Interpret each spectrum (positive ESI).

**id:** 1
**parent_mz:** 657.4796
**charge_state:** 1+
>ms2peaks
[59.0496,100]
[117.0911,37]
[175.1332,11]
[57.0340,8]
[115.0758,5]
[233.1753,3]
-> C33H68O12, seen as [M+H]+; assigned to PPG (11), CC(O)COC(C)COC(C)COC(C)COC(C)COC(C)COC(C)COC(C)COC(C)COC(C)COC(C)CO. Class: Organooxygen compounds. Retention time: 333 s.
Fragment ions: 57.0340 = C3H5O+; 59.0496 = C3H7O+; 115.0758 = C6H11O2+; 117.0911 = C6H13O2+; 175.1332 = C9H19O3+
Possible structures for C33H68O12 [M+H]+ (probability): PPG (11), CC(O)COC(C)COC(C)COC(C)COC(C)COC(C)COC(C)COC(C)COC(C)COC(C)COC(C)CO, p=0.93; not listed, p=0.07

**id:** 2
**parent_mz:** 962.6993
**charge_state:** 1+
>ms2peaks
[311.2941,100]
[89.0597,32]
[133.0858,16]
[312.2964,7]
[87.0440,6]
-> Ion C48H100NO17+, likely [M+NH4]+ of C48H96O17; structure open. Retention time: 510 s.
Fragment ions: 87.0440 = C4H7O2+; 89.0597 = C4H9O2+; 133.0858 = C6H13O3+; 311.2941 = C20H39O2+
Possible structures for C48H96O17 [M+NH4]+ (probability): CCCCCCCCCCCCCCCCCC(=O)OCCOCCOCCOCCOCCOCCOCCOCCOCCOCCOCCOCCOCCOCCOCCO (in silico), p=0.20; not listed, p=0.80

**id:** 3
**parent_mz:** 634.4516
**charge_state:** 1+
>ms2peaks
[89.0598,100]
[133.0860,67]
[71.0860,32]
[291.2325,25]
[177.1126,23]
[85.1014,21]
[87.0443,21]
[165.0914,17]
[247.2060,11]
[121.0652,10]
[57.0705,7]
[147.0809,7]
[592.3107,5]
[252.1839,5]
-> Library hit: Nonoxynol-9; C33H60O10; [M+NH4]+; CCCCCCCCCc1ccc(OCCOCCOCCOCCOCCOCCOCCOCCOCCO)cc1. Regioisomers cannot be ruled out by MS2. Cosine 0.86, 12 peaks. Retention time: 408 s.
Fragment ions: 57.0705 = C4H9+ from *CCCC; 71.0860 = C5H11+ from *CCCCC; 85.1014 = C6H13+ from *CCCCCC; 87.0443 = C4H7O2+; 89.0598 = C4H9O2+ from *CCOCCO; 121.0652 = C8H9O+; 133.0860 = C6H13O3+ from *CCOCCOCCO; 147.0809 = C10H11O+; 165.0914 = C10H13O2+; 177.1126 = C8H17O4+ from *CCOCCOCCOCCO; 247.2060 = C17H27O+ from *CCOc1ccc(CCCCCCCCC)cc1; 291.2325 = C19H31O2+ from *CCOCCOc1ccc(CCCCCCCCC)cc1

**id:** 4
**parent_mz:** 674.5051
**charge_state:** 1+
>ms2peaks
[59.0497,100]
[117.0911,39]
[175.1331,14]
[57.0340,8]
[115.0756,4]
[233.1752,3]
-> C33H68O12, seen as [M+NH4]+; assigned to PPG (11), CC(O)COC(C)COC(C)COC(C)COC(C)COC(C)COC(C)COC(C)COC(C)COC(C)COC(C)CO. Retention time: 331 s.
Fragment ions: 57.0340 = C3H5O+; 59.0497 = C3H7O+; 115.0756 = C6H11O2+; 117.0911 = C6H13O2+; 175.1331 = C9H19O3+
Possible structures for C33H68O12 [M+NH4]+ (probability): PPG (11), CC(O)COC(C)COC(C)COC(C)COC(C)COC(C)COC(C)COC(C)COC(C)COC(C)COC(C)CO, p=0.94; not listed, p=0.06

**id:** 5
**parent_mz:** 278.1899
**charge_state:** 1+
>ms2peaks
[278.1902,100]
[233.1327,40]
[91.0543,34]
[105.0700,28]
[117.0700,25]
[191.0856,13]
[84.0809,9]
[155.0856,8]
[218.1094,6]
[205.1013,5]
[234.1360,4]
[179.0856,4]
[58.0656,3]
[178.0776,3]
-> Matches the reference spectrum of Amitriptyline. Formula C20H23N, ion [M+H]+, structure C1(=CCCN(C)C)c2ccccc2CCc2ccccc21. Retention time: 266 s.
Fragment ions: 58.0656 = C3H8N+ dimethyliminium; 84.0809 = C5H10N+ (C15H14 lost); 91.0543 = C7H7+ benzyl/tropylium; 105.0700 = C8H9+ (C12H15N lost); 117.0700 = C9H9+ (C11H15N lost); 155.0856 = C12H11+ (C8H13N lost); 179.0856 = C14H11+ (C6H13N lost); 191.0856 = C15H11+ (C5H13N lost); 205.1013 = C16H13+ from *C=C1c2ccccc2CCc2ccccc21; 233.1327 = C18H17+ (C2H7N lost); 278.1902 = precursor

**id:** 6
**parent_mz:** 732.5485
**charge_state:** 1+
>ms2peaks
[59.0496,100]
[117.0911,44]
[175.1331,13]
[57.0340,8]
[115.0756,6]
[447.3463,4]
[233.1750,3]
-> C36H74O13, seen as [M+NH4]+; assigned to PPG (12), CC(O)COC(C)COC(C)COC(C)COC(C)COC(C)COC(C)COC(C)COC(C)COC(C)COC(C)COC(C)CO. Class: Organooxygen compounds. Retention time: 348 s.
Fragment ions: 57.0340 = C3H5O+; 59.0496 = C3H7O+; 115.0756 = C6H11O2+; 117.0911 = C6H13O2+; 175.1331 = C9H19O3+
Possible structures for C36H74O13 [M+NH4]+ (probability): PPG (12), CC(O)COC(C)COC(C)COC(C)COC(C)COC(C)COC(C)COC(C)COC(C)COC(C)COC(C)COC(C)CO, p=0.95; not listed, p=0.05

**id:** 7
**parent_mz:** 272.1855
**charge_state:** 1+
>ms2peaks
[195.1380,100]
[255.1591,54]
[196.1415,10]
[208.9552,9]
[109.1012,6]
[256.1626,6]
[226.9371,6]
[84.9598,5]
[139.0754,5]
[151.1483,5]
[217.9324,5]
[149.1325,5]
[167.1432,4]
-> Ion C14H26NO4+, likely [M+NH4]+ of C14H22O4; structure open. Retention time: 290 s.
Fragment ions: 109.1012 = C8H13+ (C6H13NO4 lost); 139.0754 = C8H11O2+ (C6H15NO2 lost); 149.1325 = C11H17+ (C3H9NO4 lost); 151.1483 = C11H19+ (C3H7NO4 lost); 195.1380 = C12H19O2+ (C2H7NO2 lost); 255.1591 = C14H23O4+ (NH3 lost)
Possible structures for C14H22O4 [M+NH4]+ (probability): CCC1(C(C)C)OC(=O)C(=C(C)OC(C)=O)C1C, p=0.17; CC(C)(C)CC(C)(C)C1=CC(=O)OC1CC(=O)O, p=0.06; CCC1(CC)OC(=O)C(=C(C)OC(C)=O)C1(C)C, p=0.05; not listed, p=0.72

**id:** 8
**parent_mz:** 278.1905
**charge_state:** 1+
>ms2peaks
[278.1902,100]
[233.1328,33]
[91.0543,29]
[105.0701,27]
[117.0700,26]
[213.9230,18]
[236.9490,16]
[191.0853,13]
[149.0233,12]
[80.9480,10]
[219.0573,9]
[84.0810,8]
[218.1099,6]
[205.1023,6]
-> Ion formula C20H24N+; adduct and structure open. Class: Dibenzocycloheptenes. Retention time: 296 s.
Fragment ions: 84.0810 = C5H10N+ (C15H14 lost); 91.0543 = C7H7+ (C13H17N lost); 105.0701 = C8H9+ (C12H15N lost); 117.0700 = C9H9+ (C11H15N lost); 191.0853 = C15H11+ (C5H13N lost); 205.1023 = C16H13+ (C4H11N lost); 233.1328 = C18H17+ (C2H7N lost); 278.1902 = precursor

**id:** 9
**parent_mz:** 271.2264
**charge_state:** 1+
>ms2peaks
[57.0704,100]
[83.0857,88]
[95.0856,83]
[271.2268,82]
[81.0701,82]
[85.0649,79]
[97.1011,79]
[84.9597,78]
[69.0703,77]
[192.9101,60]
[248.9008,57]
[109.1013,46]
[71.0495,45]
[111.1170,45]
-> Tentative composition C16H31O3+. Retention time: 382 s.
Fragment ions: 57.0704 = C4H9+; 69.0703 = C5H9+; 71.0495 = C4H7O+; 81.0701 = C6H9+ (C10H22O3 lost); 83.0857 = C6H11+ (C10H20O3 lost); 85.0649 = C5H9O+ (C11H22O2 lost); 95.0856 = C7H11+ (C9H20O3 lost); 97.1011 = C7H13+ (C9H18O3 lost); 109.1013 = C8H13+ (C8H18O3 lost); 111.1170 = C8H15+ (C8H16O3 lost); 271.2268 = precursor

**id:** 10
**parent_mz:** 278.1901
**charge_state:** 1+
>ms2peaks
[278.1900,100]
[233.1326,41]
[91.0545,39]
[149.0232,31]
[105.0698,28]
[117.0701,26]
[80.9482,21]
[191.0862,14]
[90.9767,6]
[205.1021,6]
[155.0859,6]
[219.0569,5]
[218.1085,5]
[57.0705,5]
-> Ion formula C20H24N+; adduct and structure open. Retention time: 524 s.
Fragment ions: 57.0705 = C4H9+; 91.0545 = C7H7+ (C13H17N lost); 105.0698 = C8H9+ (C12H15N lost); 117.0701 = C9H9+ (C11H15N lost); 155.0859 = C12H11+ (C8H13N lost); 191.0862 = C15H11+ (C5H13N lost); 205.1021 = C16H13+ (C4H11N lost); 233.1326 = C18H17+ (C2H7N lost); 278.1900 = precursor

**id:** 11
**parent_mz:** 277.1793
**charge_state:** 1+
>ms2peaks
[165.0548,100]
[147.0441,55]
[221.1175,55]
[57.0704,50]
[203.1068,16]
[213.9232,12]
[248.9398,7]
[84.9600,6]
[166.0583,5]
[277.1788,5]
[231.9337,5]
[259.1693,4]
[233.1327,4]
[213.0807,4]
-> Ion C17H25O3+, likely [M+H]+ of C17H24O3; structure open. Retention time: 360 s.
Fragment ions: 57.0704 = C4H9+; 147.0441 = C9H7O2+ (C8H18O lost); 165.0548 = C9H9O3+ (C8H16 lost); 203.1068 = C13H15O2+ (C4H10O lost); 221.1175 = C13H17O3+ (C4H8 lost); 259.1693 = C17H23O2+ (H2O lost); 277.1788 = precursor
Possible structures for C17H24O3 [M+H]+ (probability): 3,5-Di-tert-butyl-4-hydroxycinnamic acid, (E)-, CC(C)(C)c1cc(C=CC(=O)O)cc(C(C)(C)C)c1O, p=0.56; 6,8-ditert-butyl-2-hydroxy-2,3-dihydrochromen-4-one, CC(C)(C)c1cc2c(c(C(C)(C)C)c1)OC(O)CC2=O, p=0.04; not listed, p=0.40

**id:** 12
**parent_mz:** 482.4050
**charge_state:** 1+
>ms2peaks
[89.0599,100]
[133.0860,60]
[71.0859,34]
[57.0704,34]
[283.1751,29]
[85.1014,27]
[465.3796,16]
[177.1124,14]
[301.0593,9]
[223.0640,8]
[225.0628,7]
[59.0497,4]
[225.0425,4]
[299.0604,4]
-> Ion C25H56NO7+, likely [M+NH4]+ of C25H52O7; structure open. Retention time: 423 s.
Fragment ions: 57.0704 = C4H9+; 59.0497 = C3H7O+; 71.0859 = C5H11+; 85.1014 = C6H13+; 283.1751 = C12H27O7+ (C13H29N lost); 465.3796 = C25H53O7+ (NH3 lost)
Possible structures for C25H52O7 [M+NH4]+ (probability): CCCCCCCCCCCCCOCCOCCOCCOCCOCCOCCO, p=0.30; CC(C)CCCCCCCCCCOCCOCCOCCOCCOCCOCCO, p=0.11; not listed, p=0.59

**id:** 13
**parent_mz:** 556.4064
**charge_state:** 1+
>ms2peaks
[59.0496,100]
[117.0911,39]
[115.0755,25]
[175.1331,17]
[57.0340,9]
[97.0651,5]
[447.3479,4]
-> Ion C27H58NO10+, likely [M+NH4]+ of C27H54O10; structure open. Class: Organooxygen compounds. Retention time: 304 s.
Fragment ions: 57.0340 = C3H5O+; 59.0496 = C3H7O+; 97.0651 = C6H9O+; 115.0755 = C6H11O2+; 117.0911 = C6H13O2+; 175.1331 = C9H19O3+
Possible structures for C27H54O10 [M+NH4]+ (probability): CC(O)COC(C)COC(C)COC(C)COC(C)COC(C)COC(C)COC(C)COCC1CO1 (in silico), p=0.11; CC(CO)OCC(C)OCC(C)OCC(C)OCC(C)OCC(C)OCC(C)OCC(C)OCC1CO1 (in silico), p=0.03; not listed, p=0.86

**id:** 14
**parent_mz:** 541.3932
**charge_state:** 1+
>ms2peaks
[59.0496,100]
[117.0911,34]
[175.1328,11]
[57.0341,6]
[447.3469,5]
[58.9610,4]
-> Neutral formula C27H56O10 ([M+H]+); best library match PPG (9), SMILES OCC(C)OCC(C)OCC(C)OCC(C)OCC(C)OCC(C)OCC(C)OCC(C)OCC(C)O. No standard was run, so an isomer is possible. Retention time: 296 s.
Fragment ions: 57.0341 = C3H5O+; 59.0496 = C3H7O+; 117.0911 = C6H13O2+; 175.1328 = C9H19O3+

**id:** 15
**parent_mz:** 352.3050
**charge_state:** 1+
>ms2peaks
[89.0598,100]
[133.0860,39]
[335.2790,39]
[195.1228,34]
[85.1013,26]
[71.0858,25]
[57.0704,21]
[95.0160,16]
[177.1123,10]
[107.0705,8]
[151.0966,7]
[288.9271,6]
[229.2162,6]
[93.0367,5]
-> Ion C18H42NO5+, likely [M+NH4]+ of C18H38O5; structure open. Retention time: 378 s.
Fragment ions: 57.0704 = C4H9+; 71.0858 = C5H11+; 85.1013 = C6H13+; 107.0705 = C4H11O3+; 151.0966 = C6H15O4+; 195.1228 = C8H19O5+ (C10H23N lost); 335.2790 = C18H39O5+ (NH3 lost)
Possible structures for C18H38O5 [M+NH4]+ (probability): 2-[2-[2-(2-decoxyethoxy)ethoxy]ethoxy]ethanol, CCCCCCCCCCOCCOCCOCCOCCO, p=0.37; 2-[2-[2-[2-(8-methylnonoxy)ethoxy]ethoxy]ethoxy]ethanol, CC(C)CCCCCCCOCCOCCOCCOCCO, p=0.05; not listed, p=0.58

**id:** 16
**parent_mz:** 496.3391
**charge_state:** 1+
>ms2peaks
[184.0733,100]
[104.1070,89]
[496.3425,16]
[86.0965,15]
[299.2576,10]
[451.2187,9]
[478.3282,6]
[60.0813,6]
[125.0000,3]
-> lysophosphatidylcholine; LPC 16:0; C24H50NO7P; [M+H]+. Branching and the place of the chain on the backbone are not determined. Retention time: 377 s.
Fragment ions: 60.0813 = C3H10N+; 86.0965 = C5H12N+; 104.1070 = C5H14NO+; 184.0733 = C5H15NO4P+; 299.2576 = C18H35O3+ (C6H16NO4P lost); 478.3282 = C24H49NO6P+ (H2O lost); 496.3425 = precursor

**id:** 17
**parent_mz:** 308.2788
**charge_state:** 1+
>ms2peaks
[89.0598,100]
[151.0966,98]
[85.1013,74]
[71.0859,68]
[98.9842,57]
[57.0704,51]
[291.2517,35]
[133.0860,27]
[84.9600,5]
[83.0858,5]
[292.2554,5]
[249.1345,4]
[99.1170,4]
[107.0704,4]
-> Ion C16H38NO4+, likely [M+NH4]+ of C16H34O4; structure open. Retention time: 362 s.
Fragment ions: 57.0704 = C4H9+; 71.0859 = C5H11+; 83.0858 = C6H11+; 85.1013 = C6H13+; 151.0966 = C6H15O4+ (C10H23N lost); 291.2517 = C16H35O4+ (NH3 lost)
Possible structures for C16H34O4 [M+NH4]+ (probability): 2-[2-(2-decoxyethoxy)ethoxy]ethanol, CCCCCCCCCCOCCOCCOCCO, p=0.49; 2-[2-[2-(8-methylnonoxy)ethoxy]ethoxy]ethanol, CC(C)CCCCCCCOCCOCCOCCO, p=0.14; 2-[2-[2-(3-methylnonoxy)ethoxy]ethoxy]ethanol, CCCCCCC(C)CCOCCOCCOCCO, p=0.06; 2-[2-[2-(7-methylnonoxy)ethoxy]ethoxy]ethanol, CCC(C)CCCCCCOCCOCCOCCO, p=0.04; not listed, p=0.27

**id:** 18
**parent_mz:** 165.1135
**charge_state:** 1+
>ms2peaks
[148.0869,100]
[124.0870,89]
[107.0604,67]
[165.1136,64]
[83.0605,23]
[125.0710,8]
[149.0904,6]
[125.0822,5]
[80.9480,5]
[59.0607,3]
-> Ion formula C8H13N4+; adduct and structure open. Retention time: 532 s.
Fragment ions: 83.0605 = C4H7N2+ (C4H6N2 lost); 107.0604 = C6H7N2+ (C2H6N2 lost); 124.0870 = C6H10N3+ (C2H3N lost); 125.0822 = C5H9N4+ (C3H4 lost); 148.0869 = C8H10N3+ (NH3 lost); 165.1136 = precursor

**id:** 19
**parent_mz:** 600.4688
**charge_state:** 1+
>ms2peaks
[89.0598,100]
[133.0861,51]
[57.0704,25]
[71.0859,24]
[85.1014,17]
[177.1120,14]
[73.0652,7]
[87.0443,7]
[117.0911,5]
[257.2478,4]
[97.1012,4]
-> Putatively Polidocanol (C30H62O10, [M+NH4]+): CCCCCCCCCCCCOCCOCCOCCOCCOCCOCCOCCOCCOCCO Branching and double-bond position are not determined by this spectrum. Retention time: 420 s.
Fragment ions: 57.0704 = C4H9+; 71.0859 = C5H11+; 73.0652 = C4H9O+; 85.1014 = C6H13+; 87.0443 = C4H7O2+; 89.0598 = C4H9O2+; 97.1012 = C7H13+; 117.0911 = C6H13O2+; 133.0861 = C6H13O3+; 177.1120 = C8H17O4+; 257.2478 = C16H33O2+

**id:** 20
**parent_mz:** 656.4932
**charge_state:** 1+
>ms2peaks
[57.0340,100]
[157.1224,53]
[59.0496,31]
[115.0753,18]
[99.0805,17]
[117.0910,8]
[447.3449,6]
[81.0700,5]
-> Ion C33H70NO11+, likely [M+NH4]+ of C33H66O11; structure open. Retention time: 393 s.
Fragment ions: 57.0340 = C3H5O+; 59.0496 = C3H7O+; 81.0700 = C6H9+; 99.0805 = C6H11O+; 115.0753 = C6H11O2+; 117.0910 = C6H13O2+; 157.1224 = C9H17O2+
Possible structures for C33H66O11 [M+NH4]+ (probability): C=CCOCC(C)OCC(C)OCC(C)OCC(C)OCC(C)OCC(C)OCC(C)OCC(C)OCC(C)OCC(C)O (in silico), p=0.10; C=CCOC(C)COC(C)COC(C)COC(C)COC(C)COC(C)COC(C)COC(C)COC(C)COC(C)CO (in silico), p=0.08; CCC(C)(C)C(=O)OCC(C)OCC(C)OCC(C)OCC(C)OCC(C)OCC(C)OCC(C)OCC(C)OCC(C)O, p=0.03; C=CCOCCCOCCCOCCCOCCCOCCCOCCCOCCCOCCCOCCCOCC(C)O, p=0.03; not listed, p=0.76

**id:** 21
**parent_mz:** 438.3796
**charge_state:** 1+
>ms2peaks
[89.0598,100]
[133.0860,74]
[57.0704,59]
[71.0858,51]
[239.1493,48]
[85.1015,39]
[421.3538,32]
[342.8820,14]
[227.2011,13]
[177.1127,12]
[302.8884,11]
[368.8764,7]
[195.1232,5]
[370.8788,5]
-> Ion C23H52NO6+, likely [M+NH4]+ of C23H48O6; structure open. Retention time: 421 s.
Fragment ions: 57.0704 = C4H9+; 71.0858 = C5H11+; 85.1015 = C6H13+; 195.1232 = C8H19O5+; 227.2011 = C14H27O2+; 239.1493 = C10H23O6+ (C13H29N lost); 421.3538 = C23H49O6+ (NH3 lost)
Possible structures for C23H48O6 [M+NH4]+ (probability): 2-[2-[2-[2-(2-tridecoxyethoxy)ethoxy]ethoxy]ethoxy]ethanol, CCCCCCCCCCCCCOCCOCCOCCOCCOCCO, p=0.30; not listed, p=0.70

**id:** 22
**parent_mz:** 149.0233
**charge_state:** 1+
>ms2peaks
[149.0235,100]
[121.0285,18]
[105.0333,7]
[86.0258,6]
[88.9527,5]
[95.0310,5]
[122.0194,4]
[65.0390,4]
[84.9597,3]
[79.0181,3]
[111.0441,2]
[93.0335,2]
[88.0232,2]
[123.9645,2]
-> Ion formula C8H5O3+; adduct and structure open. Retention time: 402 s.
Fragment ions: 65.0390 = C5H5+ (C3O3 lost); 79.0181 = C5H3O+ (C3H2O2 lost); 93.0335 = C6H5O+ (C2O2 lost); 105.0333 = C7H5O+ (CO2 lost); 121.0285 = C7H5O2+ (CO lost); 149.0235 = precursor

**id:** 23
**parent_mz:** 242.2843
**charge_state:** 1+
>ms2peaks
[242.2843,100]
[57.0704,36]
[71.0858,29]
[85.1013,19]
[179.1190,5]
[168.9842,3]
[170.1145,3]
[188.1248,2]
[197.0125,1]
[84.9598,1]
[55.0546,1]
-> Ion formula C16H36N+; adduct and structure open. Retention time: 389 s.
Fragment ions: 57.0704 = C4H9+ (C12H27N lost); 71.0858 = C5H11+ (C11H25N lost); 85.1013 = C6H13+ (C10H23N lost); 242.2843 = precursor

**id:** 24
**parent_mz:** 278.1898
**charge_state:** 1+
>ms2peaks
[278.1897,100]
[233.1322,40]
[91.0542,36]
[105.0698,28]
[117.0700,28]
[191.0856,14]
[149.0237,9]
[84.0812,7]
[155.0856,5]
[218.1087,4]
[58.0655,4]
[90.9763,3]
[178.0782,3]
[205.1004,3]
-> Putatively Amitriptyline (C20H23N, [M+H]+): CN(C)CCC=C1c2ccccc2CCc2ccccc21 No standard was run, so an isomer is possible. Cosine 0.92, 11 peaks. Retention time: 554 s.
Fragment ions: 58.0655 = C3H8N+ dimethyliminium; 84.0812 = C5H10N+ (C15H14 lost); 91.0542 = C7H7+ benzyl/tropylium; 105.0698 = C8H9+ (C12H15N lost); 117.0700 = C9H9+ (C11H15N lost); 155.0856 = C12H11+ (C8H13N lost); 191.0856 = C15H11+ (C5H13N lost); 205.1004 = C16H13+ from *C=C1c2ccccc2CCc2ccccc21; 233.1322 = C18H17+ (C2H7N lost); 278.1897 = precursor

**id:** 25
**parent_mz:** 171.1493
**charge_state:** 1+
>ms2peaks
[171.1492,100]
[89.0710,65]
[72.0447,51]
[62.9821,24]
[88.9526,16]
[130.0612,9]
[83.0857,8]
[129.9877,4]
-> Ion C9H19N2O+, likely [M+H]+ of C9H18N2O; structure open. Retention time: 524 s.
Fragment ions: 72.0447 = C3H6NO+ (C6H13N lost); 83.0857 = C6H11+ (C3H8N2O lost); 89.0710 = C3H9N2O+ (C6H10 lost); 171.1492 = precursor
Possible structures for C9H18N2O [M+H]+ (probability): 3-Cyclohexyl-1,1-dimethylurea, CN(C)C(=O)NC1CCCCC1, p=0.17; not listed, p=0.83

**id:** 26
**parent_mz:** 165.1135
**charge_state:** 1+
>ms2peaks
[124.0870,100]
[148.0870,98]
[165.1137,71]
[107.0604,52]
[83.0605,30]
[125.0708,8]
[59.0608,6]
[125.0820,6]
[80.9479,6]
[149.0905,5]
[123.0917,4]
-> Ion formula C8H13N4+; adduct and structure open. Retention time: 562 s.
Fragment ions: 59.0608 = C2H7N2+ (C6H6N2 lost); 83.0605 = C4H7N2+ (C4H6N2 lost); 107.0604 = C6H7N2+ (C2H6N2 lost); 123.0917 = C7H11N2+ (CH2N2 lost); 124.0870 = C6H10N3+ (C2H3N lost); 125.0820 = C5H9N4+ (C3H4 lost); 148.0870 = C8H10N3+ (NH3 lost); 165.1137 = precursor

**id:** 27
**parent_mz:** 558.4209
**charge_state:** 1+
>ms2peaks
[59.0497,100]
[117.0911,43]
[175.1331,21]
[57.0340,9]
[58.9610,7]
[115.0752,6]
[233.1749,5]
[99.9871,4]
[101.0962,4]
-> C27H56O10, seen as [M+NH4]+; assigned to PPG (9), CC(O)COC(C)COC(C)COC(C)COC(C)COC(C)COC(C)COC(C)COC(C)CO. Class: Organooxygen compounds. Retention time: 294 s.
Fragment ions: 57.0340 = C3H5O+; 59.0497 = C3H7O+; 115.0752 = C6H11O2+; 117.0911 = C6H13O2+; 175.1331 = C9H19O3+; 233.1749 = C12H25O4+
Possible structures for C27H56O10 [M+NH4]+ (probability): PPG (9), CC(O)COC(C)COC(C)COC(C)COC(C)COC(C)COC(C)COC(C)COC(C)CO, p=0.97; not listed, p=0.03

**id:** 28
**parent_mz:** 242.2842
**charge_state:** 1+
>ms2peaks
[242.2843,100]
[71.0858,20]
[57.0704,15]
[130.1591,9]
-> Ion formula C16H36N+; adduct and structure open. Retention time: 320 s.
Fragment ions: 57.0704 = C4H9+ (C12H27N lost); 71.0858 = C5H11+ (C11H25N lost); 130.1591 = C8H20N+ (C8H16 lost); 242.2843 = precursor

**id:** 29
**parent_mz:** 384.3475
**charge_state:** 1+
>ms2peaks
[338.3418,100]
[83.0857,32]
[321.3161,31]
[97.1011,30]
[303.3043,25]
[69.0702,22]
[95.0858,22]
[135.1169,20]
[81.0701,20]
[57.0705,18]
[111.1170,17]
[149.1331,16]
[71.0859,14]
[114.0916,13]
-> Ion C23H46NO3+, likely [M+H]+ of C23H45NO3; structure open. Retention time: 498 s.
Fragment ions: 57.0705 = C4H9+; 69.0702 = C5H9+; 71.0859 = C5H11+; 81.0701 = C6H9+; 83.0857 = C6H11+; 95.0858 = C7H11+; 97.1011 = C7H13+; 111.1170 = C8H15+; 114.0916 = C6H12NO+; 135.1169 = C10H15+; 149.1331 = C11H17+; 303.3043 = C22H39+ (CH7NO3 lost); 321.3161 = C22H41O+ (CH5NO2 lost); 338.3418 = C22H44NO+ (CH2O2 lost)
Possible structures for C23H45NO3 [M+H]+ (probability): 23-amino-23-oxotricosanoic acid, NC(=O)CCCCCCCCCCCCCCCCCCCCCC(=O)O, p=0.14; not listed, p=0.86

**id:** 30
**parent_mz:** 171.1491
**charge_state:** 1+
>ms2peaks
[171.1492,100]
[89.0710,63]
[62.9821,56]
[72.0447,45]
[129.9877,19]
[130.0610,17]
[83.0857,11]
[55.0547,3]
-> Ion C9H19N2O+, likely [M+H]+ of C9H18N2O; structure open. Retention time: 554 s.
Fragment ions: 55.0547 = C4H7+ (C5H12N2O lost); 72.0447 = C3H6NO+ (C6H13N lost); 83.0857 = C6H11+ (C3H8N2O lost); 89.0710 = C3H9N2O+ (C6H10 lost); 171.1492 = precursor
Possible structures for C9H18N2O [M+H]+ (probability): 3-Cyclohexyl-1,1-dimethylurea, CN(C)C(=O)NC1CCCCC1, p=0.17; not listed, p=0.83

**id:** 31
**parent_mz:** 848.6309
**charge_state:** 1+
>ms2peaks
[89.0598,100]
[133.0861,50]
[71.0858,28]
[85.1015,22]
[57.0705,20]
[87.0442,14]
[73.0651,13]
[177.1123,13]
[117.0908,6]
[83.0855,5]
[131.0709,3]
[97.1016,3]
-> Ion C42H90NO15+, likely [M+NH4]+ of C42H86O15; structure open. Class: Organooxygen compounds. Retention time: 456 s.
Fragment ions: 57.0705 = C4H9+; 71.0858 = C5H11+; 73.0651 = C4H9O+; 83.0855 = C6H11+; 85.1015 = C6H13+; 87.0442 = C4H7O2+; 89.0598 = C4H9O2+; 117.0908 = C6H13O2+; 133.0861 = C6H13O3+; 177.1123 = C8H17O4+
Possible structures for C42H86O15 [M+NH4]+ (probability): CCCCCCCCCCCCCCOCCOCCOCCOCCOCCOCCOCCOCCOCCOCCOCCOCCOCCOCCO, p=0.30; not listed, p=0.70

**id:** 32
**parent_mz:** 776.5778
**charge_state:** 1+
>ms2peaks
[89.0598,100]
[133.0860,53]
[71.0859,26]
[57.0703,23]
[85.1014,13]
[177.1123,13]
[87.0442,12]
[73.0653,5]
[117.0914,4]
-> Ion C38H82NO14+, likely [M+NH4]+ of C38H78O14; structure open. Class: Organooxygen compounds. Retention time: 416 s.
Fragment ions: 57.0703 = C4H9+; 71.0859 = C5H11+; 73.0653 = C4H9O+; 85.1014 = C6H13+; 87.0442 = C4H7O2+; 89.0598 = C4H9O2+; 117.0914 = C6H13O2+; 133.0860 = C6H13O3+; 177.1123 = C8H17O4+
Possible structures for C38H78O14 [M+NH4]+ (probability): CCCCCCCCCCCCOCCOCCOCCOCCOCCOCCOCCOCCOCCOCCOCCOCCOCCO, p=0.47; not listed, p=0.53

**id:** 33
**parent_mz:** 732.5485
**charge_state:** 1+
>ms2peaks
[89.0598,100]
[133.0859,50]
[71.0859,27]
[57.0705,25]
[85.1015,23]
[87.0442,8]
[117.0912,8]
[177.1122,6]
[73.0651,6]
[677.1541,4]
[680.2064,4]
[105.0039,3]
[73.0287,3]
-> Ion C36H78NO13+, likely [M+NH4]+ of C36H74O13; structure open. Class: Organooxygen compounds. Retention time: 418 s.
Fragment ions: 57.0705 = C4H9+; 71.0859 = C5H11+; 73.0651 = C4H9O+; 85.1015 = C6H13+; 87.0442 = C4H7O2+; 89.0598 = C4H9O2+; 117.0912 = C6H13O2+; 133.0859 = C6H13O3+; 177.1122 = C8H17O4+
Possible structures for C36H74O13 [M+NH4]+ (probability): CCCCCCCCCCCCOCCOCCOCCOCCOCCOCCOCCOCCOCCOCCOCCOCCO, p=0.46; not listed, p=0.54

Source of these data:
Mass spectrometer: Q Exactive
Study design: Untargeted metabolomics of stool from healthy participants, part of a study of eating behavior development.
Method: C18 RP-UHPLC, Q Exactive, positive mode
Run type: standard
Project: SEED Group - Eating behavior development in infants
